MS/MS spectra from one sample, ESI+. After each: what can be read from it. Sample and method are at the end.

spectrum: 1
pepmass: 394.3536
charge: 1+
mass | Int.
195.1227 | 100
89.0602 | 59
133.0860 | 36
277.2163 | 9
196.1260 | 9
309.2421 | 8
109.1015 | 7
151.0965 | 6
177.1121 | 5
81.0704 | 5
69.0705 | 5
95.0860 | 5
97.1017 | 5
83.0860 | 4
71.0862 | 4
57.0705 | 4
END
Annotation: Ion C21H48NO5+, likely [M+NH4]+ of C21H44O5; structure open. Likely class: Organooxygen compounds. Eluted at 11.4 min.
Peaks:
- 57.0705 = C4H9+
- 69.0705 = C5H9+
- 71.0862 = C5H11+
- 81.0704 = C6H9+
- 83.0860 = C6H11+
- 95.0860 = C7H11+
- 97.1017 = C7H13+
- 109.1015 = C8H13+
- 151.0965 = C6H15O4+
- 195.1227 = C8H19O5+
Ranked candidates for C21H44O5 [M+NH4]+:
- 2-[2-[2-(2-tridecoxyethoxy)ethoxy]ethoxy]ethanol, CCCCCCCCCCCCCOCCOCCOCCOCCO: 0.13
- 2-[2-[2-(2-tridecan-7-yloxyethoxy)ethoxy]ethoxy]ethanol, CCCCCCC(CCCCCC)OCCOCCOCCOCCO: 0.06
- CCCCCCCCCCCC(C)OCCOCCOCCOCCO (in silico): 0.04
- none of these: 0.77

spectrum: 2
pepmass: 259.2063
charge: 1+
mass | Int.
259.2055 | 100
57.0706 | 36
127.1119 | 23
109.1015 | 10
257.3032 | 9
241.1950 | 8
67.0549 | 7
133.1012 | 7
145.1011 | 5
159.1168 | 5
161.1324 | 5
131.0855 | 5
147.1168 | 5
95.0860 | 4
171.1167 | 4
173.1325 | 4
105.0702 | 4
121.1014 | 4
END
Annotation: The ion is C18H27O+. Eluted at 11.4 min.
Peaks:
- 57.0706 = C4H9+
- 67.0549 = C5H7+
- 95.0860 = C7H11+
- 105.0702 = C8H9+
- 109.1015 = C8H13+
- 121.1014 = C9H13+
- 127.1119 = C8H15O+
- 131.0855 = C10H11+
- 133.1012 = C10H13+
- 145.1011 = C11H13+
- 147.1168 = C11H15+
- 159.1168 = C12H15+
- 161.1324 = C12H17+ loss of C6H10O
- 171.1167 = C13H15+ loss of C5H12O
- 173.1325 = C13H17+ loss of C5H10O
- 241.1950 = C18H25+ loss of H2O
- 259.2055 = C18H27O+ (precursor)

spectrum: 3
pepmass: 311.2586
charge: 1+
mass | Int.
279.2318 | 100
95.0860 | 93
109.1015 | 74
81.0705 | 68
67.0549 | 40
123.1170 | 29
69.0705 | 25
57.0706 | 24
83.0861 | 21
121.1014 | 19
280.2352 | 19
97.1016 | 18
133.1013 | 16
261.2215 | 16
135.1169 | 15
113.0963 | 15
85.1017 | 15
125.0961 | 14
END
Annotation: The ion is C19H35O3+. Eluted at 11.4 min.
Peaks:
- 57.0706 = C4H9+
- 67.0549 = C5H7+
- 69.0705 = C5H9+
- 81.0705 = C6H9+
- 83.0861 = C6H11+
- 85.1017 = C6H13+
- 95.0860 = C7H11+
- 97.1016 = C7H13+
- 109.1015 = C8H13+
- 113.0963 = C7H13O+
- 121.1014 = C9H13+
- 123.1170 = C9H15+
- 125.0961 = C8H13O+
- 133.1013 = C10H13+
- 135.1169 = C10H15+
- 261.2215 = C18H29O+ loss of CH6O2
- 279.2318 = C18H31O2+ loss of CH4O

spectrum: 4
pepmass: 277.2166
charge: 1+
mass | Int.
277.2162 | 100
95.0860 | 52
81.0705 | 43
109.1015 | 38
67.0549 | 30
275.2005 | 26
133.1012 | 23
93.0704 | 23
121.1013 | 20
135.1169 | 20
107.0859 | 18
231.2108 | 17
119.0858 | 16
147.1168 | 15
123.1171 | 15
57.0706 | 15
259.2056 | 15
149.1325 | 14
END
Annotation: The ion is C18H29O2+. May be an in-source fragment. Eluted at 11.4 min.
Peaks:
- 57.0706 = C4H9+
- 67.0549 = C5H7+
- 81.0705 = C6H9+
- 93.0704 = C7H9+
- 95.0860 = C7H11+
- 107.0859 = C8H11+
- 109.1015 = C8H13+
- 119.0858 = C9H11+
- 121.1013 = C9H13+
- 123.1171 = C9H15+
- 133.1012 = C10H13+
- 135.1169 = C10H15+
- 147.1168 = C11H15+
- 149.1325 = C11H17+
- 231.2108 = C17H27+ loss of CH2O2
- 259.2056 = C18H27O+ loss of H2O
- 277.2162 = C18H29O2+ (precursor)

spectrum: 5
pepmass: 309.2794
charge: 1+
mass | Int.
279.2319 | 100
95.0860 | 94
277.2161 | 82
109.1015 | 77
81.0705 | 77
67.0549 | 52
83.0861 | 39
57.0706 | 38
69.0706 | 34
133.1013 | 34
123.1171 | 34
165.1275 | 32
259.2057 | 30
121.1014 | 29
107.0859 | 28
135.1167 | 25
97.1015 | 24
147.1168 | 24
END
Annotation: The ion is C20H37O2+. Eluted at 11.4 min.
Peaks:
- 57.0706 = C4H9+
- 67.0549 = C5H7+
- 69.0706 = C5H9+
- 81.0705 = C6H9+
- 83.0861 = C6H11+
- 95.0860 = C7H11+
- 97.1015 = C7H13+
- 107.0859 = C8H11+
- 109.1015 = C8H13+
- 121.1014 = C9H13+
- 123.1171 = C9H15+
- 133.1013 = C10H13+
- 135.1167 = C10H15+
- 147.1168 = C11H15+
- 165.1275 = C11H17O+
- 279.2319 = C18H31O2+ loss of C2H6

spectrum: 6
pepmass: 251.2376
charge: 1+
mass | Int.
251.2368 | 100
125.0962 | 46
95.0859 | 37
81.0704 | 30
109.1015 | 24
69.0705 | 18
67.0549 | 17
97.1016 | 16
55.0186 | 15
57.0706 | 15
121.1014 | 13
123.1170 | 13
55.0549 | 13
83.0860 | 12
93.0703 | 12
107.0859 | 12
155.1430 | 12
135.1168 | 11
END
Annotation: The ion is C17H31O+. Eluted at 11.4 min.
Peaks:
- 55.0186 = C3H3O+
- 55.0549 = C4H7+
- 57.0706 = C4H9+
- 67.0549 = C5H7+
- 69.0705 = C5H9+
- 81.0704 = C6H9+
- 83.0860 = C6H11+
- 93.0703 = C7H9+
- 95.0859 = C7H11+
- 97.1016 = C7H13+
- 107.0859 = C8H11+
- 109.1015 = C8H13+
- 121.1014 = C9H13+
- 123.1170 = C9H15+
- 125.0962 = C8H13O+
- 135.1168 = C10H15+
- 155.1430 = C10H19O+ loss of C7H12
- 251.2368 = C17H31O+ (precursor)

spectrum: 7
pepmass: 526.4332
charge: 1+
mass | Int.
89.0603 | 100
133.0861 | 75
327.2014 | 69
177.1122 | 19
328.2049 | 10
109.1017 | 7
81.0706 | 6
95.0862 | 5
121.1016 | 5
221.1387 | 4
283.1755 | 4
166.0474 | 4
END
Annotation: Ion C27H60NO8+, likely [M+NH4]+ of C27H56O8; structure open. Eluted at 11.4 min.
Peaks:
- 81.0706 = C6H9+
- 95.0862 = C7H11+
- 109.1017 = C8H13+
- 121.1016 = C9H13+
- 283.1755 = C12H27O7+
- 327.2014 = C14H31O8+
Ranked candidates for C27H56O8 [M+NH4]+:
- CCCCCCCCCCCCCOCCOCCOCCOCCOCCOCCOCCO: 0.19
- CCCCCCCCCCCC(C)OCCOCCOCCOCCOCCOCCOCCO (in silico): 0.10
- none of these: 0.71

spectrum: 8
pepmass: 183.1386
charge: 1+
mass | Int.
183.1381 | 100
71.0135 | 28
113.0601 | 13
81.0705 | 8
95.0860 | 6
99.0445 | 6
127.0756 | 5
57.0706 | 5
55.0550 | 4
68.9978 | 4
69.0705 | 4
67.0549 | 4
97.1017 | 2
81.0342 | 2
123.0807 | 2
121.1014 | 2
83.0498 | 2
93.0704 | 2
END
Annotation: Ion C11H19O2+, likely [M+H]+ of C11H18O2; structure open. Eluted at 11.4 min.
Peaks:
- 55.0550 = C4H7+
- 57.0706 = C4H9+
- 67.0549 = C5H7+
- 68.9978 = C3HO2+
- 69.0705 = C5H9+
- 71.0135 = C3H3O2+
- 81.0342 = C5H5O+
- 81.0705 = C6H9+
- 83.0498 = C5H7O+
- 93.0704 = C7H9+ loss of C4H10O2
- 95.0860 = C7H11+ loss of C4H8O2
- 97.1017 = C7H13+ loss of C4H6O2
- 99.0445 = C5H7O2+ loss of C6H12
- 113.0601 = C6H9O2+ loss of C5H10
- 121.1014 = C9H13+ loss of C2H6O2
- 123.0807 = C8H11O+ loss of C3H8O
- 127.0756 = C7H11O2+ loss of C4H8
- 183.1381 = C11H19O2+ (precursor)
Ranked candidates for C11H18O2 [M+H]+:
- 2-hexyl-2,3-dihydropyran-4-one, CCCCCCC1CC(=O)C=CO1: 0.18
- 4-hexyl-3-hydroxycyclopent-2-en-1-one, CCCCCCC1CC(=O)C=C1O: 0.04
- 3-methyl-2-pentyl-2,3-dihydropyran-4-one, CCCCCC1OC=CC(=O)C1C: 0.04
- 2-methyl-2-pentyl-3H-pyran-4-one, CCCCCC1(C)CC(=O)C=CO1: 0.04
- none of these: 0.70

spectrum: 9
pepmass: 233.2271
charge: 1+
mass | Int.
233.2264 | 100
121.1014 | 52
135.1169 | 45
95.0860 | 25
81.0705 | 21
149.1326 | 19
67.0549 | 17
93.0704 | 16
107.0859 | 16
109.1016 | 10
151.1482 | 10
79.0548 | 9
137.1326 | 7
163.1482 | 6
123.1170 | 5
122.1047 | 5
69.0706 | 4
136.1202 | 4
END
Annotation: The ion is C17H29+. Eluted at 11.4 min.
Peaks:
- 67.0549 = C5H7+
- 69.0706 = C5H9+
- 79.0548 = C6H7+
- 81.0705 = C6H9+
- 93.0704 = C7H9+
- 95.0860 = C7H11+
- 107.0859 = C8H11+
- 109.1016 = C8H13+
- 121.1014 = C9H13+
- 123.1170 = C9H15+
- 135.1169 = C10H15+ loss of C7H14
- 137.1326 = C10H17+ loss of C7H12
- 149.1326 = C11H17+ loss of C6H12
- 151.1482 = C11H19+ loss of C6H10
- 163.1482 = C12H19+ loss of C5H10
- 233.2264 = C17H29+ (precursor)
Ranked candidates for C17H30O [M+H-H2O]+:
- heptadeca-7,9,12-trien-6-ol, CCCCC=CCC=CC=CC(O)CCCCC: 0.11
- C=CCCCCCC(O)C=CC=CCCCCC (in silico): 0.04
- none of these: 0.85

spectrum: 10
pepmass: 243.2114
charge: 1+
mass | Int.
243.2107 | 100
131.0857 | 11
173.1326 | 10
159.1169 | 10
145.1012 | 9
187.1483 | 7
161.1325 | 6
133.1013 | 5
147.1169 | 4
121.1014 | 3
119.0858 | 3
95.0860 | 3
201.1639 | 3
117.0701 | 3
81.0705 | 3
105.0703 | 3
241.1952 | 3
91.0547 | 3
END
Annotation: The ion is C18H27+. Eluted at 11.5 min.
Peaks:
- 81.0705 = C6H9+
- 91.0547 = C7H7+
- 95.0860 = C7H11+
- 105.0703 = C8H9+
- 117.0701 = C9H9+
- 119.0858 = C9H11+
- 121.1014 = C9H13+
- 131.0857 = C10H11+
- 133.1013 = C10H13+
- 145.1012 = C11H13+ loss of C7H14
- 147.1169 = C11H15+ loss of C7H12
- 159.1169 = C12H15+ loss of C6H12
- 161.1325 = C12H17+ loss of C6H10
- 173.1326 = C13H17+ loss of C5H10
- 187.1483 = C14H19+ loss of C4H8
- 201.1639 = C15H21+ loss of C3H6
- 243.2107 = C18H27+ (precursor)
Ranked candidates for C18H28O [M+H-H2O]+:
- CCC=CCC=CCC=CC=CC(O)CC=CCC (in silico): 0.04
- CCC=CCC=CC=CC(O)CC=CCC=CCC (in silico): 0.03
- CCC=CCC=CCC=CCC=CC=CC(O)CC (in silico): 0.03
- none of these: 0.90

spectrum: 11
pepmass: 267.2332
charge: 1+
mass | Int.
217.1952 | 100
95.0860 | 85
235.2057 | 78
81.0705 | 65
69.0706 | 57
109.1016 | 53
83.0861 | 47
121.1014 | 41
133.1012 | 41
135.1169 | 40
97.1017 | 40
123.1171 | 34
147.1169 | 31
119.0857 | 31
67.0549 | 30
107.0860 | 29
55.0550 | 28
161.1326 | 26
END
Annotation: The ion is C17H31O2+. Eluted at 11.5 min.
Peaks:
- 55.0550 = C4H7+
- 67.0549 = C5H7+
- 69.0706 = C5H9+
- 81.0705 = C6H9+
- 83.0861 = C6H11+
- 95.0860 = C7H11+
- 97.1017 = C7H13+
- 107.0860 = C8H11+
- 109.1016 = C8H13+
- 119.0857 = C9H11+
- 121.1014 = C9H13+
- 123.1171 = C9H15+
- 133.1012 = C10H13+
- 135.1169 = C10H15+
- 217.1952 = C16H25+ loss of CH6O2
- 235.2057 = C16H27O+ loss of CH4O

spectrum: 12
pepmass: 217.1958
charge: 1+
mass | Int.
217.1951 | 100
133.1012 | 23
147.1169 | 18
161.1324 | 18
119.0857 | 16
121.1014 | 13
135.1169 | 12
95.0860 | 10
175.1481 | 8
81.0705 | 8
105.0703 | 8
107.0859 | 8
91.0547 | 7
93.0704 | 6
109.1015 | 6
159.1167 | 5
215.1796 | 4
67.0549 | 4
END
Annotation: The ion is C16H25+. May be an in-source fragment. May be an in-source fragment of scan 11. Eluted at 11.5 min.
Peaks:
- 67.0549 = C5H7+
- 81.0705 = C6H9+
- 91.0547 = C7H7+
- 93.0704 = C7H9+
- 95.0860 = C7H11+
- 105.0703 = C8H9+
- 107.0859 = C8H11+
- 109.1015 = C8H13+
- 119.0857 = C9H11+ loss of C7H14
- 121.1014 = C9H13+ loss of C7H12
- 133.1012 = C10H13+ loss of C6H12
- 135.1169 = C10H15+ loss of C6H10
- 147.1169 = C11H15+ loss of C5H10
- 159.1167 = C12H15+ loss of C4H10
- 161.1324 = C12H17+ loss of C4H8
- 175.1481 = C13H19+ loss of C3H6
- 217.1951 = C16H25+ (precursor)

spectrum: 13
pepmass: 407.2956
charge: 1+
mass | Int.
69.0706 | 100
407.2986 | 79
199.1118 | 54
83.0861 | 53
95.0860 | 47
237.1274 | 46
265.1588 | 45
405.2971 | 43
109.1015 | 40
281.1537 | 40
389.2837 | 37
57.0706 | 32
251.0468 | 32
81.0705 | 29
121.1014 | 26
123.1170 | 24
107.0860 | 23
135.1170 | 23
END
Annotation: Tentative composition C28H39O2+. Eluted at 11.5 min.
Peaks:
- 57.0706 = C4H9+
- 69.0706 = C5H9+
- 81.0705 = C6H9+
- 83.0861 = C6H11+
- 95.0860 = C7H11+
- 107.0860 = C8H11+
- 109.1015 = C8H13+
- 121.1014 = C9H13+
- 123.1170 = C9H15+
- 135.1170 = C10H15+
- 199.1118 = C14H15O+
- 237.1274 = C17H17O+
- 265.1588 = C19H21O+
- 281.1537 = C19H21O2+
- 389.2837 = C28H37O+ loss of H2O
- 407.2986 = C28H39O2+ (precursor)

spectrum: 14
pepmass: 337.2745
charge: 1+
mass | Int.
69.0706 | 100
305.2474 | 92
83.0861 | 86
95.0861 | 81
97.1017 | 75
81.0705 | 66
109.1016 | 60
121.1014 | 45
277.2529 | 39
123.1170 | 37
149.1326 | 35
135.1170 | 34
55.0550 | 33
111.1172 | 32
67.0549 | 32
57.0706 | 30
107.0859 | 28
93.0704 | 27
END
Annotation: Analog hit: FA 18:1;O methyl ester | [M+H-H2O]+ | delta +42.0106 | +C2H2O. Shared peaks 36, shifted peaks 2. That gives C21H37O3+. Most simply an acetyl group added, position undetermined. The scaffold is a hypothesis. Eluted at 11.5 min.
Peaks:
- 55.0550 = C4H7+
- 57.0706 = C4H9+
- 67.0549 = C5H7+
- 69.0706 = C5H9+
- 81.0705 = C6H9+
- 83.0861 = C6H11+
- 93.0704 = C7H9+
- 95.0861 = C7H11+
- 97.1017 = C7H13+
- 107.0859 = C8H11+
- 109.1016 = C8H13+
- 111.1172 = C8H15+
- 121.1014 = C9H13+
- 123.1170 = C9H15+
- 135.1170 = C10H15+
- 149.1326 = C11H17+
- 305.2474 = C20H33O2+ loss of CH4O

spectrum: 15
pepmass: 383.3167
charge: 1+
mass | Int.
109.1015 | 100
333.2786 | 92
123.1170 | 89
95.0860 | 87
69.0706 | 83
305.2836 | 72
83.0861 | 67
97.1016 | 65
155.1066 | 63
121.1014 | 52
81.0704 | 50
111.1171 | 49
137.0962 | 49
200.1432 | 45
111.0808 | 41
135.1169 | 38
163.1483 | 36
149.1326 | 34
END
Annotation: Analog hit: FA 18:1;O methyl ester | [M+H-H2O]+ | delta +88.0524 | +C4H8O2. 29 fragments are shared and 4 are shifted. Ion formula C23H43O4+. The formula is firmer than the structure. Eluted at 11.5 min.
Peaks:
- 69.0706 = C5H9+
- 81.0704 = C6H9+
- 83.0861 = C6H11+
- 95.0860 = C7H11+
- 97.1016 = C7H13+
- 109.1015 = C8H13+
- 111.0808 = C7H11O+
- 111.1171 = C8H15+
- 121.1014 = C9H13+
- 123.1170 = C9H15+
- 135.1169 = C10H15+
- 137.0962 = C9H13O+
- 149.1326 = C11H17+
- 155.1066 = C9H15O2+
- 163.1483 = C12H19+
- 333.2786 = C22H37O2+ loss of CH6O2

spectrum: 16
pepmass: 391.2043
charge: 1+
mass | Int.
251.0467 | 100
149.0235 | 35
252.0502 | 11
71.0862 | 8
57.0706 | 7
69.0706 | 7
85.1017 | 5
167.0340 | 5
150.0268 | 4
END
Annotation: [M+H]+ of C22H31O4P. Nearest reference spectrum Isodecyl diphenyl phosphate, c1ccccc1OP(=O)(OCCCCCCCC(C)C)Oc1ccccc1; the fit is partial, so an isomer is as likely. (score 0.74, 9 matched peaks). Eluted at 11.5 min.
Peaks:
- 57.0706 = C4H9+
- 71.0862 = C5H11+
- 85.1017 = C6H13+
- 251.0467 = C12H12O4P+

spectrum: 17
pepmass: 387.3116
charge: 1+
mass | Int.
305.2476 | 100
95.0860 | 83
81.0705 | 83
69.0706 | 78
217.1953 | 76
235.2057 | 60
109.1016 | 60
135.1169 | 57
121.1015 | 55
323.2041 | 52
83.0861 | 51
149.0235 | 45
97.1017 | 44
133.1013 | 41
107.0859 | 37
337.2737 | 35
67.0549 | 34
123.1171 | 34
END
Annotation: Ion C22H43O5+, likely [M+H]+ of C22H42O5; structure open. Eluted at 11.6 min.
Peaks:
- 67.0549 = C5H7+
- 69.0706 = C5H9+
- 81.0705 = C6H9+
- 83.0861 = C6H11+
- 95.0860 = C7H11+
- 97.1017 = C7H13+
- 107.0859 = C8H11+
- 109.1016 = C8H13+
- 121.1015 = C9H13+
- 123.1171 = C9H15+
- 133.1013 = C10H13+
- 135.1169 = C10H15+
- 305.2476 = C20H33O2+ loss of C2H10O3
- 337.2737 = C21H37O3+ loss of CH6O2

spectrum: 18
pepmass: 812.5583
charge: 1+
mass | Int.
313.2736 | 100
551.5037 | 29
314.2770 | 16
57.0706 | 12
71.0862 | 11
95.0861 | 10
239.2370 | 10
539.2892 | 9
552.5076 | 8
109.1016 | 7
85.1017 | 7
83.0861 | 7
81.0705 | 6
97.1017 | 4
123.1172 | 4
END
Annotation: Level 3: SQDG 16:0_16:0 | C41H78O12S | [M+NH4]+. Eluted at 11.6 min.
Peaks:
- 57.0706 = C4H9+
- 71.0862 = C5H11+
- 81.0705 = C6H9+
- 83.0861 = C6H11+
- 85.1017 = C6H13+
- 95.0861 = C7H11+
- 97.1017 = C7H13+
- 109.1016 = C8H13+
- 123.1172 = C9H15+
- 239.2370 = C16H31O+
- 313.2736 = C19H37O3+
- 539.2892 = C25H47O10S+
- 551.5037 = C35H67O4+

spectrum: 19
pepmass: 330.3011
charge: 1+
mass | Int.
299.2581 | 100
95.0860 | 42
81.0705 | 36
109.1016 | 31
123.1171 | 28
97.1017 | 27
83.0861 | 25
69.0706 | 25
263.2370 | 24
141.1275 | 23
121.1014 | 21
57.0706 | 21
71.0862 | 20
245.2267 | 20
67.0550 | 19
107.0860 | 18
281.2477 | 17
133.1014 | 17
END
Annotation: Ion C19H40NO3+, likely [M+NH4]+ of C19H36O3; structure open. Eluted at 11.6 min.
Peaks:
- 57.0706 = C4H9+
- 67.0550 = C5H7+
- 69.0706 = C5H9+
- 71.0862 = C5H11+
- 81.0705 = C6H9+
- 83.0861 = C6H11+
- 95.0860 = C7H11+
- 97.1017 = C7H13+
- 107.0860 = C8H11+
- 109.1016 = C8H13+
- 121.1014 = C9H13+
- 123.1171 = C9H15+
- 133.1014 = C10H13+
- 141.1275 = C9H17O+
- 245.2267 = C18H29+ loss of CH11NO3
- 263.2370 = C18H31O+ loss of CH9NO2
- 281.2477 = C18H33O2+ loss of CH7NO
- 299.2581 = C18H35O3+ loss of CH5N

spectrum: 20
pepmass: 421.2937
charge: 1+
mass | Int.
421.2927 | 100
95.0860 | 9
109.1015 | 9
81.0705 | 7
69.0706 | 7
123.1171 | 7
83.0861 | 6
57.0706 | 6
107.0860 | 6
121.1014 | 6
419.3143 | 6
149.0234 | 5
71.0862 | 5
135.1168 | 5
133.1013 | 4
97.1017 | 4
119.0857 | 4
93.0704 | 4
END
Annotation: Ion C23H42NaO5+, likely [M+Na]+ of C23H42O5; structure open. This ion alone may not settle the call. Eluted at 11.7 min.
Peaks:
- 57.0706 = C4H9+
- 69.0706 = C5H9+
- 71.0862 = C5H11+
- 81.0705 = C6H9+
- 83.0861 = C6H11+
- 93.0704 = C7H9+
- 95.0860 = C7H11+
- 97.1017 = C7H13+
- 107.0860 = C8H11+
- 109.1015 = C8H13+
- 119.0857 = C9H11+
- 121.1014 = C9H13+
- 123.1171 = C9H15+
- 133.1013 = C10H13+
- 135.1168 = C10H15+
- 421.2927 = C23H42NaO5+ (precursor)

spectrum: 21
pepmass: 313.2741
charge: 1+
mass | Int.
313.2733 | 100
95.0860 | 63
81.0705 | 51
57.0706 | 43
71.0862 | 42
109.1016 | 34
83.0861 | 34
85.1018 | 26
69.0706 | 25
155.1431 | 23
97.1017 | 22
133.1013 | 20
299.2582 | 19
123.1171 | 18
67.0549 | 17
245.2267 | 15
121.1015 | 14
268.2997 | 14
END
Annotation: The ion is C19H37O3+. Eluted at 11.7 min.
Peaks:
- 57.0706 = C4H9+
- 67.0549 = C5H7+
- 69.0706 = C5H9+
- 71.0862 = C5H11+
- 81.0705 = C6H9+
- 83.0861 = C6H11+
- 85.1018 = C6H13+
- 95.0860 = C7H11+
- 97.1017 = C7H13+
- 109.1016 = C8H13+
- 121.1015 = C9H13+
- 123.1171 = C9H15+
- 133.1013 = C10H13+
- 155.1431 = C10H19O+
- 245.2267 = C18H29+ loss of CH8O3
- 299.2582 = C18H35O3+ loss of CH2
- 313.2733 = C19H37O3+ (precursor)

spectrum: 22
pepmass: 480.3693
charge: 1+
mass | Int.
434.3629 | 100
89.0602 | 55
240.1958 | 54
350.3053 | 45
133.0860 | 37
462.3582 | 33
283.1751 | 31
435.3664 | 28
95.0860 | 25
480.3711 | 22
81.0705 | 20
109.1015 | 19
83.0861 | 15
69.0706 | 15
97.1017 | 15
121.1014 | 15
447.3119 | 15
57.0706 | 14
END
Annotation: The ion is C28H50NO5+. Eluted at 11.7 min.
Peaks:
- 57.0706 = C4H9+
- 69.0706 = C5H9+
- 81.0705 = C6H9+
- 83.0861 = C6H11+
- 95.0860 = C7H11+
- 97.1017 = C7H13+
- 109.1015 = C8H13+
- 121.1014 = C9H13+
- 240.1958 = C14H26NO2+
- 350.3053 = C22H40NO2+
- 434.3629 = C27H48NO3+ loss of CH2O2
- 462.3582 = C28H48NO4+ loss of H2O
- 480.3711 = C28H50NO5+ (precursor)

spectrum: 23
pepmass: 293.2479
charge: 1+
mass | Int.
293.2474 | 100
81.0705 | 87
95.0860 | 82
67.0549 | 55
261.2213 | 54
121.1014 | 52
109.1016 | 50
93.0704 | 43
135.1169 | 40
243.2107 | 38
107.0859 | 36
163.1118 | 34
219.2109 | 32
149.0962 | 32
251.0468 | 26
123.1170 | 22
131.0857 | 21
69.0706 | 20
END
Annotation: The ion is C19H33O2+. Eluted at 11.7 min.
Peaks:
- 67.0549 = C5H7+
- 69.0706 = C5H9+
- 81.0705 = C6H9+
- 93.0704 = C7H9+
- 95.0860 = C7H11+
- 107.0859 = C8H11+
- 109.1016 = C8H13+
- 121.1014 = C9H13+
- 123.1170 = C9H15+
- 131.0857 = C10H11+
- 135.1169 = C10H15+
- 149.0962 = C10H13O+
- 163.1118 = C11H15O+
- 219.2109 = C16H27+ loss of C3H6O2
- 243.2107 = C18H27+ loss of CH6O2
- 261.2213 = C18H29O+ loss of CH4O
- 293.2474 = C19H33O2+ (precursor)

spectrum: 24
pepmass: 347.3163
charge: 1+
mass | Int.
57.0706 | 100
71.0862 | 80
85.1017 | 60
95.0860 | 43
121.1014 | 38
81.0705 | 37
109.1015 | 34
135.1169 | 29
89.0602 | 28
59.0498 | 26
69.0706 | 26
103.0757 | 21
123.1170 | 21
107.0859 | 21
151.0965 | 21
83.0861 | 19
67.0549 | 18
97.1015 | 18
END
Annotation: Level 3: related to MG 18:0, with -C (-12.0000 Da). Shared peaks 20, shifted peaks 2. So [M+H]+ of C20H42O4. The scaffold is a hypothesis. Eluted at 11.7 min.
Peaks:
- 57.0706 = C4H9+
- 59.0498 = C3H7O+
- 67.0549 = C5H7+
- 69.0706 = C5H9+
- 71.0862 = C5H11+
- 81.0705 = C6H9+
- 83.0861 = C6H11+
- 85.1017 = C6H13+
- 95.0860 = C7H11+
- 97.1015 = C7H13+
- 107.0859 = C8H11+
- 109.1015 = C8H13+
- 121.1014 = C9H13+
- 123.1170 = C9H15+
- 135.1169 = C10H15+

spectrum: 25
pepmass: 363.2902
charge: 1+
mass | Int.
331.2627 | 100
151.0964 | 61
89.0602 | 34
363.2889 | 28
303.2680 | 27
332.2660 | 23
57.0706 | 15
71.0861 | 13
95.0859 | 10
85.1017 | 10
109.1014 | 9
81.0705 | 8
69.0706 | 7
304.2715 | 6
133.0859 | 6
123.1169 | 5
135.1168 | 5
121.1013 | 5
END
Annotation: The ion is C23H39O3+. Eluted at 11.7 min.
Peaks:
- 57.0706 = C4H9+
- 69.0706 = C5H9+
- 71.0861 = C5H11+
- 81.0705 = C6H9+
- 85.1017 = C6H13+
- 95.0859 = C7H11+
- 109.1014 = C8H13+
- 121.1013 = C9H13+
- 123.1169 = C9H15+
- 135.1168 = C10H15+
- 303.2680 = C21H35O+ loss of C2H4O2
- 331.2627 = C22H35O2+ loss of CH4O
- 363.2889 = C23H39O3+ (precursor)

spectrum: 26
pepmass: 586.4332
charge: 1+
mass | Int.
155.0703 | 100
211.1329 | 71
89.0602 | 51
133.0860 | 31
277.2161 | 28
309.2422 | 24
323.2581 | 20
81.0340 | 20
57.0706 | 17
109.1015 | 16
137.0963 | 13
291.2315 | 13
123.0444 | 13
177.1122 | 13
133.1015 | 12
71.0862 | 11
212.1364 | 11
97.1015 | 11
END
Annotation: Ion C32H60NO8+, likely [M+NH4]+ of C32H56O8; structure open. Eluted at 11.7 min.
Peaks:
- 57.0706 = C4H9+
- 71.0862 = C5H11+
- 81.0340 = C5H5O+
- 97.1015 = C7H13+
- 109.1015 = C8H13+
- 123.0444 = C7H7O2+
- 133.1015 = C10H13+
- 137.0963 = C9H13O+
- 155.0703 = C8H11O3+
- 211.1329 = C12H19O3+
- 277.2161 = C18H29O2+
- 291.2315 = C19H31O2+
- 309.2422 = C19H33O3+
- 323.2581 = C20H35O3+

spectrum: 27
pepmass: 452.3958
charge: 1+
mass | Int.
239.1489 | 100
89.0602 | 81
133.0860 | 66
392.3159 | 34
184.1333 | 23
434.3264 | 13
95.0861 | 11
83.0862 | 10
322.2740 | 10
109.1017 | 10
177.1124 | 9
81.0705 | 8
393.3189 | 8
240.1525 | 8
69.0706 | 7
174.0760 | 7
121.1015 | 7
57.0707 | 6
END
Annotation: The ion is C24H54NO6+. Eluted at 11.7 min.
Peaks:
- 57.0707 = C4H9+
- 69.0706 = C5H9+
- 81.0705 = C6H9+
- 83.0862 = C6H11+
- 95.0861 = C7H11+
- 109.1017 = C8H13+
- 121.1015 = C9H13+
- 184.1333 = C10H18NO2+
- 239.1489 = C10H23O6+

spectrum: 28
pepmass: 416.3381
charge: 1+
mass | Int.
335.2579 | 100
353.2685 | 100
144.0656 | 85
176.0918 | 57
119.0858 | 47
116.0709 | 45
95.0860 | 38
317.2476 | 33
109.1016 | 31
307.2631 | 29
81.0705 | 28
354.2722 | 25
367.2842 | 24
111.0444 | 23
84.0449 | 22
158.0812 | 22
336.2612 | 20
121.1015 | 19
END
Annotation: The ion is C23H46NO5+. Eluted at 11.7 min.
Peaks:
- 81.0705 = C6H9+
- 95.0860 = C7H11+
- 109.1016 = C8H13+
- 111.0444 = C6H7O2+
- 119.0858 = C9H11+
- 121.1015 = C9H13+
- 158.0812 = C7H12NO3+
- 176.0918 = C7H14NO4+
- 307.2631 = C20H35O2+
- 317.2476 = C21H33O2+ loss of C2H13NO3
- 335.2579 = C21H35O3+ loss of C2H11NO2
- 353.2685 = C21H37O4+ loss of C2H9NO
- 367.2842 = C22H39O4+ loss of CH7NO

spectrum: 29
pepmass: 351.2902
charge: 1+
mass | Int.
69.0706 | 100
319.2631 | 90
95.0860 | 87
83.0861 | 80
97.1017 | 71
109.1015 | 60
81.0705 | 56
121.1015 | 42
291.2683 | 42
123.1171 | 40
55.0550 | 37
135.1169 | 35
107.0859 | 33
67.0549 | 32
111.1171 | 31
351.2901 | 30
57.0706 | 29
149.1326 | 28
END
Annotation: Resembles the [M+H-H2O]+ spectrum of FA 18:1;O methyl ester (m/z 295.2632); the precursor differs by +C3H4O. 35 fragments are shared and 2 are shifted. That gives C22H39O3+. Treat the relationship as a lead only. Eluted at 11.7 min.
Peaks:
- 55.0550 = C4H7+
- 57.0706 = C4H9+
- 67.0549 = C5H7+
- 69.0706 = C5H9+
- 81.0705 = C6H9+
- 83.0861 = C6H11+
- 95.0860 = C7H11+
- 97.1017 = C7H13+
- 107.0859 = C8H11+
- 109.1015 = C8H13+
- 111.1171 = C8H15+
- 121.1015 = C9H13+
- 123.1171 = C9H15+
- 135.1169 = C10H15+
- 149.1326 = C11H17+
- 319.2631 = C21H35O2+ loss of CH4O
- 351.2901 = C22H39O3+ (precursor)

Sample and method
Listed for the study as a whole: Synechococcus, environmental samples
Acquired on: Q Exactive HF-X
Study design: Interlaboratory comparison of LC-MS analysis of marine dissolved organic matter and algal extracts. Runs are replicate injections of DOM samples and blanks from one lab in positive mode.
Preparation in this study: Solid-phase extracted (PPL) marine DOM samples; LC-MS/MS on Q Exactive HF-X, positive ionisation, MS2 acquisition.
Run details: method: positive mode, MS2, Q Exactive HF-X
Data set: DOM Interlab-LCMS 2021 - lab 18
